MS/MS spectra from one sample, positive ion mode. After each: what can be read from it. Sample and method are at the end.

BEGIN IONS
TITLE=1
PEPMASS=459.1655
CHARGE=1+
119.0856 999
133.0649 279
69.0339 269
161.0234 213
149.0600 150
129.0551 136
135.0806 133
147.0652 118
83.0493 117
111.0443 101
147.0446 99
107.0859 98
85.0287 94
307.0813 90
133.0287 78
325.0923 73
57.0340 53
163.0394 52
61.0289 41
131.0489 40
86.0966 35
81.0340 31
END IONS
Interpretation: Ion formula probably C24H27O9+. Confidence 0.59. Elutes at 8.8 min.
Peak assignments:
- 57.0340: C3H5O+
- 61.0289: C2H5O2+
- 69.0339: C4H5O+
- 83.0493: C5H7O+
- 85.0287: C4H5O2+
- 107.0859: C8H11+
- 111.0443: C6H7O2+
- 119.0856: C9H11+
- 129.0551: C6H9O3+
- 131.0489: C9H7O+
- 133.0287: C8H5O2+
- 133.0649: C9H9O+
- 135.0806: C9H11O+
- 147.0446: C9H7O2+
- 147.0652: C6H11O4+
- 149.0600: C9H9O2+
- 161.0234: C9H5O3+
- 163.0394: C9H7O3+
- 307.0813: C15H15O7+ (C9H12O2 lost)
- 325.0923: C15H17O8+ (C9H10O lost)

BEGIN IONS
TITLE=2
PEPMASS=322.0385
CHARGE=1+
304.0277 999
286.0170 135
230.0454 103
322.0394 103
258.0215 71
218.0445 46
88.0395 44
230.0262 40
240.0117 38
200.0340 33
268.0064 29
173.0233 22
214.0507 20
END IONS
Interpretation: Likely formula C14H11NO6S ([M+H]+, ion C14H12NO6S+). Confidence 0.86. Elutes at 9.0 min.
Peak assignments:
- 88.0395: C3H6NO2+
- 218.0445: C11H8NO4+ (C3H4O2S lost)
- 230.0454: C12H8NO4+ (C2H4O2S lost)
- 258.0215: C13H8NO3S+ (CH2O2 + H2O lost)
- 286.0170: C14H8NO4S+ (2 H2O lost)
- 304.0277: C14H10NO5S+ (H2O lost)
- 322.0394: C14H12NO6S+ precursor

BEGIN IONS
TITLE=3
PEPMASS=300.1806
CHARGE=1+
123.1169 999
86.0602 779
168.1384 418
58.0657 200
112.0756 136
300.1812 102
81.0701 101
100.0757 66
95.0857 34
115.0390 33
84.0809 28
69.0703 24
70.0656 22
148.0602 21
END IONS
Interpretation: Composition C15H26NO5+; not identified further. Confidence 1.00. Elutes at 9.0 min.
Peak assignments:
- 58.0657: C3H8N+
- 81.0701: C6H9+
- 86.0602: C4H8NO+
- 100.0757: C5H10NO+
- 112.0756: C6H10NO+ (C9H16O4 lost)
- 123.1169: C9H15+ (C6H11NO5 lost)
- 168.1384: C10H18NO+ (C5H8O4 lost)
- 300.1812: C15H26NO5+ precursor

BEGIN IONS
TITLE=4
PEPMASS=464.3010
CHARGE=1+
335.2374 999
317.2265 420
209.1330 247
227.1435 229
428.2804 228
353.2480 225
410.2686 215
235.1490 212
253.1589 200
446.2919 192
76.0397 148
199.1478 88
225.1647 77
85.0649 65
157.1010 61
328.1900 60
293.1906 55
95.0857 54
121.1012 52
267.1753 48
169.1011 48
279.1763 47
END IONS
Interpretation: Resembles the [M+H]+ spectrum of glycocholic acid (CC(CCC(=O)NCC(=O)O)C1CCC2C3C(O)CC4CC(O)CCC4(C)C3CC(O)C12C, m/z 466.3163); the precursor differs by -H2. Formula C26H41NO6, [M+H]+. The formula is firmer than the structure. Elutes at 8.7 min.
Peak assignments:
- 76.0397: C2H6NO2+
- 157.1010: C12H13+
- 169.1011: C13H13+
- 199.1478: C15H19+
- 209.1330: C16H17+
- 225.1647: C17H21+
- 227.1435: C16H19O+
- 235.1490: C18H19+
- 253.1589: C18H21O+
- 317.2265: C24H29+ (C2H13NO6 lost)
- 335.2374: C24H31O+ (C2H11NO5 lost)
- 353.2480: C24H33O2+ (C2H9NO4 lost)
- 410.2686: C26H36NO3+ (3 H2O lost)
- 428.2804: C26H38NO4+ (2 H2O lost)
- 446.2919: C26H40NO5+ (H2O lost)

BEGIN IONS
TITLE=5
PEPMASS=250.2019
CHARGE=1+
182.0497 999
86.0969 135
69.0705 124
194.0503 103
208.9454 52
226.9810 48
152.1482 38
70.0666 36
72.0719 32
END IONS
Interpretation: No annotation. Elutes at 8.9 min.

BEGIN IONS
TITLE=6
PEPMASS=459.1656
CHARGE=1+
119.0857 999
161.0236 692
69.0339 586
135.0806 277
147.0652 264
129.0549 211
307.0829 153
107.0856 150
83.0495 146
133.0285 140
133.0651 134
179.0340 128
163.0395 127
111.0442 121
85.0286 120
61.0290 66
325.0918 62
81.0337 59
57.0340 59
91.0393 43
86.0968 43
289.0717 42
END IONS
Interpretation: Ion formula probably C24H27O9+. Confidence 0.59. Elutes at 9.1 min.
Peak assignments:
- 57.0340: C3H5O+
- 61.0290: C2H5O2+
- 69.0339: C4H5O+
- 81.0337: C5H5O+
- 83.0495: C5H7O+
- 85.0286: C4H5O2+
- 91.0393: C3H7O3+
- 107.0856: C8H11+
- 111.0442: C6H7O2+
- 119.0857: C9H11+
- 129.0549: C6H9O3+
- 133.0285: C8H5O2+
- 133.0651: C9H9O+
- 135.0806: C9H11O+
- 147.0652: C6H11O4+
- 161.0236: C9H5O3+
- 163.0395: C9H7O3+
- 179.0340: C9H7O4+
- 289.0717: C15H13O6+ (C9H14O3 lost)
- 325.0918: C15H17O8+ (C9H10O lost)

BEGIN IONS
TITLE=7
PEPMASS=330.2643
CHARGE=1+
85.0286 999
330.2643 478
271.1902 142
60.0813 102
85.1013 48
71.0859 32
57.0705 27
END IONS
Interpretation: [M+H]+ of CAR 11:0, C18H35NO4 (rule-based lipid annotation). Elutes at 8.6 min.
Peak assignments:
- 60.0813: C3H10N+
- 85.0286: C4H5O2+
- 85.1013: C6H13+
- 271.1902: C15H27O4+ (C3H9N lost)
- 330.2643: C18H36NO4+ precursor

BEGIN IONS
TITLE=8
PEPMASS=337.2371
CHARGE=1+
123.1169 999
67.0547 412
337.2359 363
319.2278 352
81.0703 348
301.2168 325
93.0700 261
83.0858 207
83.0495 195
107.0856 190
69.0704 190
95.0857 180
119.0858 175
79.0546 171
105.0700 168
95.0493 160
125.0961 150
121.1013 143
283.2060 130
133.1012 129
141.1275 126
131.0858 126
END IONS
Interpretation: Composition C20H33O4+; not identified further. Confidence 1.00. Elutes at 9.1 min.
Peak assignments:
- 67.0547: C5H7+
- 69.0704: C5H9+
- 79.0546: C6H7+
- 81.0703: C6H9+
- 83.0495: C5H7O+
- 83.0858: C6H11+
- 93.0700: C7H9+
- 95.0493: C6H7O+
- 95.0857: C7H11+
- 105.0700: C8H9+
- 107.0856: C8H11+
- 119.0858: C9H11+
- 121.1013: C9H13+
- 123.1169: C9H15+
- 125.0961: C8H13O+
- 131.0858: C10H11+
- 133.1012: C10H13+
- 141.1275: C9H17O+ (C11H16O3 lost)
- 283.2060: C20H27O+ (3 H2O lost)
- 301.2168: C20H29O2+ (2 H2O lost)
- 319.2278: C20H31O3+ (H2O lost)
- 337.2359: C20H33O4+ precursor

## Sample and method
Source given for the study: 818|Bacteroides thetaiotaomicron
MS platform: Q Exactive
Preparation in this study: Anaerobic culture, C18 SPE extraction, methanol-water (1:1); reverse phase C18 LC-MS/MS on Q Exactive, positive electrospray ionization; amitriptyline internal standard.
Medium: PSB
Time: 0 h
Method: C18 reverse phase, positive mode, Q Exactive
Extract: C18 SPE, methanol-water (1:1)
Treatment: Beef extract
Dataset: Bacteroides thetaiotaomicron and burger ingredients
